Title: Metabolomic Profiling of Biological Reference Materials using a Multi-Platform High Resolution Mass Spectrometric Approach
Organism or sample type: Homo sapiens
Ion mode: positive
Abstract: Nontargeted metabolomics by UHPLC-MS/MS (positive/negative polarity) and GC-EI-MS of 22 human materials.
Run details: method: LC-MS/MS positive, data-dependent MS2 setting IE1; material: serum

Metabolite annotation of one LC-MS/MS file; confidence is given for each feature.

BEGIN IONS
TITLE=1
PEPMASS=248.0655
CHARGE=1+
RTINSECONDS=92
86.0964 17 C5H12N+
90.9450 3
120.0032 11
188.9924 100 C4H7NaO5P+ (C3H9N lost)
228.2549 4
248.0656 38 precursor
END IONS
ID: Ion formula C7H16NNaO5P+; adduct and structure open. Another ion of the same compound would help confirm this. (p = 0.95)

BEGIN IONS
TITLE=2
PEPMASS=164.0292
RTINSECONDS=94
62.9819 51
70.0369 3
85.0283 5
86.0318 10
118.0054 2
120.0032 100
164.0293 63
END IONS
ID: Not annotated.

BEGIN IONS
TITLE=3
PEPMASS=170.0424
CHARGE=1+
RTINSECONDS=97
72.0260 4
81.0333 6 C5H5O+ (H4NNaO3 lost)
92.0492 6
93.0574 9
124.0063 53
124.0867 8
152.0315 100 C5H7NNaO3+ (H2O lost)
152.0513 14
153.0352 12
170.0422 42 precursor
END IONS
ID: Best structure, with high confidence: glutamic acid, NC(CCC(=O)O)C(=O)O (C5H9NO4, [M+Na]+). Class: Carboxylic acids and derivatives. (p = 0.91).
Structure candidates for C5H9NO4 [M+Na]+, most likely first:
  glutamic acid, NC(CCC(=O)O)C(=O)O: 91%
  other: 9%

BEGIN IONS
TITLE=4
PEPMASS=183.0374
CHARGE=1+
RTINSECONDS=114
57.0337 9 C3H5O+
69.0336 29 C4H5O+
105.0334 12
155.0431 45 C4H8N2NaO3+ (CO lost)
166.0112 67 C5H5NNaO4+ (NH3 lost)
183.0375 100 precursor
END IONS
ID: C5H8N2NaO4+; most likely C5H8N2O4 as [M+Na]+. No structure assigned. Class: Carboxylic acids and derivatives. (p = 0.97).
Structure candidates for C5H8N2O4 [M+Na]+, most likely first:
  4-amino-2-formamido-4-oxobutanoic acid, NC(=O)CC(NC=O)C(=O)O: 41%
  4-amino-3-formamido-4-oxobutanoic acid, NC(=O)C(CC(=O)O)NC=O: 9%
  other: 50%

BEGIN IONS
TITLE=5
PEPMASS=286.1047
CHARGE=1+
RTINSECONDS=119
60.0810 2
86.0963 7 C5H12N+
103.0391 2
104.1070 100 C5H14NO+
184.0733 36 C5H15NO4P+
209.0210 3
268.0944 10 C9H19NO6P+ (H2O lost)
286.1049 37 precursor
END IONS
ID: Ion formula C9H21NO7P+; adduct and structure open. Class: Glycerophospholipids. (p = 0.99).
Structure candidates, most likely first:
  alpha-lysophosphatidylcholine, C[N+](C)(C)CCOP(=O)(O)OCC(CO)OC=O as [M+H]+: 23%
  C[N+](C)(C)CCOP(=O)([O-])OCC(O)COC=O as [M+H]+ (in silico): 14%
  other: 63%

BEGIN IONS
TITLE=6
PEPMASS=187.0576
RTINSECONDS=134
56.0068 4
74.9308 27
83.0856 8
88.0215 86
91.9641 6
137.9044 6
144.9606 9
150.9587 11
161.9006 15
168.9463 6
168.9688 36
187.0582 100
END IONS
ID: No confident match or formula.

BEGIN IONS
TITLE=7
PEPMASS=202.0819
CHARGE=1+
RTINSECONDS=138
114.0662 100 C4H8N3O+ (C3H4O3 lost)
138.0548 2
173.9851 2
185.0631 2
202.0823 30 precursor
END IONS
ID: C7H12N3O4+; most likely C7H11N3O4 as [M+H]+. No structure assigned. (p = 0.97)

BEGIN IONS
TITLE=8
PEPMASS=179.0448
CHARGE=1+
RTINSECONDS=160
69.0335 5 C4H5O+
80.0495 23 C5H6N+ (C3HNO3 lost)
90.9475 2
98.0601 5
108.0444 21 C6H6NO+ (C2HNO2 lost)
120.0210 4
121.0316 3
125.9609 3
126.0549 11
126.9614 2
136.0394 9 C7H6NO2+ (HNCO lost)
151.0502 100 C7H7N2O2+ (CO lost)
151.9767 5
152.9788 8
153.0134 5
154.0499 6
162.0426 3
179.0452 92 precursor
END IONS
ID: Ion formula C8H7N2O3+; adduct and structure open. (p = 0.99).
Structure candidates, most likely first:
  4-(2,4-dioxo-1H-pyrimidin-5-yl)but-3-enoic acid, O=C(O)CC=Cc1c[nH]c(=O)[nH]c1=O as [M+H-H2O]+: 15%
  3-(2,4-dioxo-1H-pyrimidin-5-yl)-2-methylprop-2-enoic acid, CC(=Cc1c[nH]c(=O)[nH]c1=O)C(=O)O as [M+H-H2O]+: 4%
  5-(2-furanylmethylidene)imidazolidine-2,4-dione, O=C1NC(=O)C(=Cc2ccco2)N1 as [M+H]+: 3%
  other: 78%

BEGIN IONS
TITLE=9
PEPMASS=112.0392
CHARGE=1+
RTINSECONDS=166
55.9347 2
56.0498 37 C3H6N+ (C2O2 lost)
68.0497 9 C4H6N+ (CO2 lost)
70.0652 18
70.9419 56
84.0444 100 C4H6NO+ (CO lost)
88.9523 31
95.0367 2
95.0605 4
106.9631 7
107.0004 2
112.0393 13 precursor
END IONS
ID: Ion formula C5H6NO2+; adduct and structure open. (p = 0.99).
Structure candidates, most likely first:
  5-hydroxy-1H-pyrrole-2-carbaldehyde, O=Cc1ccc(O)[nH]1 as [M+H]+: 10%
  3-hydroxy-1H-pyrrole-2-carbaldehyde, O=Cc1[nH]ccc1O as [M+H]+: 8%
  Pyroglutamic acid, O=C1CCC(C(=O)O)N1 as [M+H-H2O]+: 6%
  5-imino-4-methylfuran-2-one, CC1=CC(=O)OC1=N as [M+H]+: 4%
  other: 72%

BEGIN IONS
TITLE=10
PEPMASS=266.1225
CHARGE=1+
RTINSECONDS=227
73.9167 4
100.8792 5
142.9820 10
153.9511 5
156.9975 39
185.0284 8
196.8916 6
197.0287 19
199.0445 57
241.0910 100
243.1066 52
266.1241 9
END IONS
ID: No annotation.

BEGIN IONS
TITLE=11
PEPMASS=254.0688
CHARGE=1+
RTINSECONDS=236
54.0589 6
56.0473 6
56.0498 29 C3H6N+
66.9747 7
83.1077 6
123.8950 9
128.0706 100 C6H10NO2+
136.0426 43 C4H10NO2S+
146.0021 8
164.8540 8
182.0482 80 C5H12NO4S+ (C3H4O2 lost)
208.0640 26 C7H14NO4S+ (CH2O2 lost)
254.0695 15 precursor
END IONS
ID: C8H16NO6S+; most likely C8H15NO6S as [M+H]+. No structure assigned. Class: Carboxylic acids and derivatives. (p = 0.96).
Structure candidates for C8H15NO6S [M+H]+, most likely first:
  CC(O)C(=O)NC(CCS(C)(=O)=O)C(=O)O (in silico): 21%
  other: 79%

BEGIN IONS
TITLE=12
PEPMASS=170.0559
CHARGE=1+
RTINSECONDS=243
56.9960 2
58.0290 7 C2H4NO+
92.0494 2
93.0573 4
99.0552 100 C4H7N2O+ (C2HNO2 lost)
113.0347 3
113.9636 2
114.0187 3
115.9255 2
124.0761 2
124.8656 2
127.0500 33 C5H7N2O2+ (HNCO lost)
128.9508 4
141.0295 8 C5H5N2O3+ (CH3N lost)
146.9618 5
157.0239 3
170.0555 4 precursor
END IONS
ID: C6H8N3O3+; most likely C6H7N3O3 as [M+H]+. No structure assigned. (p = 0.84)

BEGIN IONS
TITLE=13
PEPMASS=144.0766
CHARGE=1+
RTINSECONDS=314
57.9348 3
58.0288 3
58.9430 3
60.0447 6 C2H6NO+ (C3H4N2O lost)
70.0653 6 C4H8N+ (CH2N2O2 lost)
74.8768 3
75.9452 3
84.0445 6 C4H6NO+ (CH4N2O lost)
84.0806 4
84.9597 7
85.0283 14 C4H5O2+ (CH5N3 lost)
85.0647 5
98.0600 28
98.0965 29
107.9060 4
111.9877 3
115.9634 5
115.9707 5
116.9720 31
117.9797 10
126.0549 9
127.0502 100 C5H7N2O2+ (NH3 lost)
132.9667 4
END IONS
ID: Ion formula C5H10N3O2+; adduct and structure open. (p = 1.00)

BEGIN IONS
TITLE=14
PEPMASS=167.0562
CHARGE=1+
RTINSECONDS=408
84.9601 3
96.1168 1
114.8868 2
124.0506 20 C5H6N3O+ (HNCO lost)
142.0612 6
149.0444 2
149.1073 3
150.0294 2 C6H4N3O2+ (NH3 lost)
167.0562 100 precursor
END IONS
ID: C6H7N4O2+; most likely C6H6N4O2 as [M+H]+. No structure assigned. (p = 0.95).
Structure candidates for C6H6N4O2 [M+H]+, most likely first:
  7-methylxanthine, Cn1cnc2nc(O)nc(O)c21: 16%
  8-Methylxanthine, Cc1nc2[nH]c(=O)[nH]c(=O)c2[nH]1: 9%
  9-Methylxanthine, Cn1cnc2c(=O)[nH]c(=O)[nH]c21: 5%
  5-amino-3-methylimidazo[4,5-d][1,3]oxazin-7-one, Cn1cnc2c(=O)oc(N)nc21: 3%
  other: 67%

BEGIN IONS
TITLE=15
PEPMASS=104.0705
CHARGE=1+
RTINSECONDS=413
58.0654 78 C3H8N+ (CH2O2 lost)
60.0810 100 C3H10N+ (CO2 lost)
62.9293 16
97.0077 20
104.0708 8 precursor
END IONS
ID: C4H10NO2+; most likely C4H9NO2 as [M+H]+. No structure assigned. (p = 0.98).
Structure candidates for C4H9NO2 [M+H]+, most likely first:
  N-Ethylglycine, CCNCC(=O)O: 33%
  Dimethylglycine, CN(C)CC(=O)O: 11%
  2-aminobutyric acid, CCC(N)C(=O)O: 6%
  Methyl L-alaninate, COC(=O)C(C)N: 6%
  other: 44%

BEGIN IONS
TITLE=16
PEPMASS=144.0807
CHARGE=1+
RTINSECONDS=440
84.9597 3
98.0599 3
103.0542 100 C8H7+ (C2H3N lost)
121.0649 2
130.0499 24
END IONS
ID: Ion formula C10H10N+; adduct and structure open. (p = 0.94)

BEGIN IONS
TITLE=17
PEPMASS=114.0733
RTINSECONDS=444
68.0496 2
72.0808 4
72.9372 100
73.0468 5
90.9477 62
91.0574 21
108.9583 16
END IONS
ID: Not annotated.

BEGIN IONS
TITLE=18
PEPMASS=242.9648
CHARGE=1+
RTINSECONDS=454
94.0413 12
118.0411 3
120.0571 5
164.0469 8
172.9598 7 C6H6BrO+ (C3H2O2 lost)
196.9596 42 C8H6BrO+ (CH2O2 lost)
200.9545 100 C7H6BrO2+ (C2H2O lost)
224.9544 42 C9H6BrO2+ (H2O lost)
242.9652 13 precursor
END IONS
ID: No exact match. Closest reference: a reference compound, O=C1CCc2ccc(O)cc2O1 ([M+H]+ 165.0546), shifted by +77.9105 (+Br -H). Likely C9H7BrO3, observed as [M+H]+. Most simply a brominated form, position undetermined. The formula is firmer than the structure.
